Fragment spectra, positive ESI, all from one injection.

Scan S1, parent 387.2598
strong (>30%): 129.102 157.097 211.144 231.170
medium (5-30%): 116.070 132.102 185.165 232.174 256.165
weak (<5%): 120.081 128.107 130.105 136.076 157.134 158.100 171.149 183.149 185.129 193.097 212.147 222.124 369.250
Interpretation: The ion is C18H35N4O5+. Class: Polypeptides. (p = 1.00). Elutes at 156 s.
Peak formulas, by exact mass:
- m/z 256.165 C12H22N3O3+ (C6H13NO2 lost)
- m/z 231.170 C11H23N2O3+ (C7H12N2O2 lost)
- m/z 211.144 C11H19N2O2+ (C7H16N2O3 lost)
- m/z 185.165 C10H21N2O+
- m/z 157.097 C7H13N2O2+
- m/z 132.102 C6H14NO2+
- m/z 129.102 C6H13N2O+
- m/z 128.107 C7H14NO+
- m/z 116.070 C5H10NO2+

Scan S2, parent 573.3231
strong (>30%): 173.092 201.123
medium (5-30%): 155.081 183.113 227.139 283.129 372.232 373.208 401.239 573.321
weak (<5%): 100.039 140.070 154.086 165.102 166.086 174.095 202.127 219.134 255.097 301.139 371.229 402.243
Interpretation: Likely formula C25H44N6O9 ([M+H]+, ion C25H45N6O9+). Class: Macrolactams. (p = 0.99). Elutes at 156 s.
Peak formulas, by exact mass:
- m/z 573.321 C25H45N6O9+ precursor
- m/z 401.239 C18H33N4O6+ (C7H12N2O3 lost)
- m/z 373.208 C16H29N4O6+
- m/z 227.139 C11H19N2O3+
- m/z 201.123 C9H17N2O3+
- m/z 183.113 C9H15N2O2+
- m/z 173.092 C7H13N2O3+
- m/z 166.086 C9H12NO2+
- m/z 155.081 C7H11N2O2+
- m/z 154.086 C8H12NO2+
- m/z 140.070 C7H10NO2+
Possible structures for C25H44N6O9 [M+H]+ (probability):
- O=C1CCC(=O)N(O)CCCCCNC(=O)CCC(=O)N(O)CCCCNC(=O)CCC(=O)N(O)CCCCN1: 0.18
- O=C1CCC(=O)N(O)CCCCCNC(=O)CCC(=O)N(O)CCCNC(=O)CCC(=O)N(O)CCCCCN1 (in silico): 0.07
- not listed: 0.75

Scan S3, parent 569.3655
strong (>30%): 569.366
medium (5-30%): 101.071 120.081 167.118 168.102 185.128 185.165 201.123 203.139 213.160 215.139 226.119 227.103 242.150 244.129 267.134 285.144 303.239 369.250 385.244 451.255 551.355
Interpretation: Likely formula C27H48N6O7 ([M+H]+, ion C27H49N6O7+). (p = 0.99). Elutes at 158 s.
Peak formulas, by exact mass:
- m/z 569.366 C27H49N6O7+ precursor
- m/z 551.355 C27H47N6O6+ (H2O lost)
- m/z 451.255 C22H35N4O6+ (C5H14N2O lost)
- m/z 385.244 C18H33N4O5+ (C9H16N2O2 lost)
- m/z 369.250 C18H33N4O4+
- m/z 303.239 C14H31N4O3+
- m/z 267.134 C13H19N2O4+
- m/z 244.129 C10H18N3O4+
- m/z 242.150 C11H20N3O3+
- m/z 227.103 C10H15N2O4+
- m/z 226.119 C10H16N3O3+
- m/z 215.139 C10H19N2O3+
- m/z 213.160 C11H21N2O2+
- m/z 203.139 C9H19N2O3+
- m/z 201.123 C9H17N2O3+
- m/z 185.165 C10H21N2O+
- m/z 185.128 C9H17N2O2+
- m/z 168.102 C9H14NO2+
- m/z 167.118 C9H15N2O+
- m/z 120.081 C8H10N+
- m/z 101.071 C4H9N2O+
Possible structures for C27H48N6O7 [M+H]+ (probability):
- O=C1CCC(=O)NCCCCCNC(=O)CCC(=O)N(O)CCCCCNC(=O)CCC(=O)NCCCCCN1 (in silico): 0.16
- not listed: 0.84

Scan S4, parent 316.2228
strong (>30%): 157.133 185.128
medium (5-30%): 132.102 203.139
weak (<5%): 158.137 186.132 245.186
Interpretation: Likely formula C15H29N3O4 ([M+H]+, ion C15H30N3O4+). (p = 0.99). Elutes at 158 s.
Peak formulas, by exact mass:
- m/z 203.139 C9H19N2O3+ (C6H11NO lost)
- m/z 185.128 C9H17N2O2+ (C6H13NO2 lost)
- m/z 157.133 C8H17N2O+ (C7H13NO3 lost)
- m/z 132.102 C6H14NO2+ (C9H16N2O2 lost)
Possible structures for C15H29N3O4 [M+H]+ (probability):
- Leu-Ala-Leu, CC(C)CC(N)C(=O)NC(C)C(=O)NC(CC(C)C)C(=O)O: 0.06
- Ala-Ile-Ile, CCC(C)C(NC(=O)C(NC(=O)C(C)N)C(C)CC)C(=O)O: 0.03
- Ala-Leu-Ile, CCC(C)C(NC(=O)C(CC(C)C)NC(=O)C(C)N)C(=O)O: 0.03
- not listed: 0.88

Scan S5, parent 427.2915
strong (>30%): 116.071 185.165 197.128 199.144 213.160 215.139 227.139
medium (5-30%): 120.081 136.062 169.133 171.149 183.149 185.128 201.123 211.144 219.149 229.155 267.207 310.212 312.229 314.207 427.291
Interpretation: Likely formula C21H38N4O5 ([M+H]+, ion C21H39N4O5+). (p = 1.00). Elutes at 159 s.
Peak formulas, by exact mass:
- m/z 427.291 C21H39N4O5+ precursor
- m/z 314.207 C15H28N3O4+ (C6H11NO lost)
- m/z 312.229 C16H30N3O3+ (C5H9NO2 lost)
- m/z 310.212 C16H28N3O3+ (C5H11NO2 lost)
- m/z 267.207 C15H27N2O2+ (C6H12N2O3 lost)
- m/z 229.155 C11H21N2O3+ (C10H18N2O2 lost)
- m/z 227.139 C11H19N2O3+
- m/z 219.149 C13H19N2O+
- m/z 215.139 C10H19N2O3+
- m/z 213.160 C11H21N2O2+
- m/z 211.144 C11H19N2O2+
- m/z 201.123 C9H17N2O3+
- m/z 199.144 C10H19N2O2+
- m/z 197.128 C10H17N2O2+
- m/z 185.165 C10H21N2O+
- m/z 185.128 C9H17N2O2+
- m/z 183.149 C10H19N2O+
- m/z 171.149 C9H19N2O+
- m/z 169.133 C9H17N2O+
- m/z 120.081 C8H10N+
- m/z 116.071 C5H10NO2+

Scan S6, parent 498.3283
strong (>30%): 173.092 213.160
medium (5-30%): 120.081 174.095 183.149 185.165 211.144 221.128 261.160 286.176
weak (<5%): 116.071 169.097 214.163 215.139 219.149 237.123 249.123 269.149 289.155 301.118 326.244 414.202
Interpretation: Likely formula C24H43N5O6 ([M+H]+, ion C24H44N5O6+). Class: Polypeptides. (p = 0.98). Elutes at 165 s.
Peak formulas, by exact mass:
- m/z 286.176 C13H24N3O4+
- m/z 269.149 C13H21N2O4+
- m/z 261.160 C15H21N2O2+
- m/z 249.123 C13H17N2O3+
- m/z 221.128 C12H17N2O2+
- m/z 213.160 C11H21N2O2+
- m/z 211.144 C11H19N2O2+
- m/z 185.165 C10H21N2O+
- m/z 183.149 C10H19N2O+
- m/z 173.092 C7H13N2O3+
- m/z 120.081 C8H10N+
- m/z 116.071 C5H10NO2+

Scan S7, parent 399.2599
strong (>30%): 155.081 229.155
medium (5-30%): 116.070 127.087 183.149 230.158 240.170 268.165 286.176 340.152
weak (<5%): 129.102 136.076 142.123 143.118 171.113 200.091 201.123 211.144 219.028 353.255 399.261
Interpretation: Likely formula C19H34N4O5 ([M+H]+, ion C19H35N4O5+). Class: Polypeptides. (p = 0.97). Elutes at 165 s.
Peak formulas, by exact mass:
- m/z 399.261 C19H35N4O5+ precursor
- m/z 286.176 C13H24N3O4+ (C6H11NO lost)
- m/z 268.165 C13H22N3O3+ (C6H13NO2 lost)
- m/z 240.170 C12H22N3O2+ (C7H13NO3 lost)
- m/z 229.155 C11H21N2O3+ (C8H14N2O2 lost)
- m/z 183.149 C10H19N2O+
- m/z 171.113 C8H15N2O2+
- m/z 155.081 C7H11N2O2+
- m/z 127.087 C6H11N2O+
- m/z 116.070 C5H10NO2+

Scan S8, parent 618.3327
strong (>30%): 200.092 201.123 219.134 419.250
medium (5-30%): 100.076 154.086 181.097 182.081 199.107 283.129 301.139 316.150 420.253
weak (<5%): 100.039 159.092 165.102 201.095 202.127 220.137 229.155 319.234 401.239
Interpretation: Likely formula C27H47N5O11 ([M+H]+, ion C27H48N5O11+). Class: Fatty Acyls. (p = 0.95). Elutes at 168 s.
Peak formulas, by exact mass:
- m/z 419.250 C18H35N4O7+ (C9H13NO4 lost)
- m/z 316.150 C13H22N3O6+
- m/z 301.139 C13H21N2O6+
- m/z 283.129 C13H19N2O5+
- m/z 219.134 C9H19N2O4+
- m/z 201.123 C9H17N2O3+
- m/z 200.092 C9H14NO4+
- m/z 199.107 C9H15N2O3+
- m/z 182.081 C9H12NO3+
- m/z 181.097 C9H13N2O2+
- m/z 159.092 C10H11N2+
- m/z 154.086 C8H12NO2+
- m/z 100.076 C5H10NO+

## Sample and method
Instrument: Q Exactive
Study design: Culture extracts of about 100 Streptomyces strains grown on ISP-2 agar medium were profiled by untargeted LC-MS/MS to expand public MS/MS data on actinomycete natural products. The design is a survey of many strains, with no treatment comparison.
Sample metadata: run type: pooled QC; method: C18 reversed phase, positive mode DDA, Q Exactive
Data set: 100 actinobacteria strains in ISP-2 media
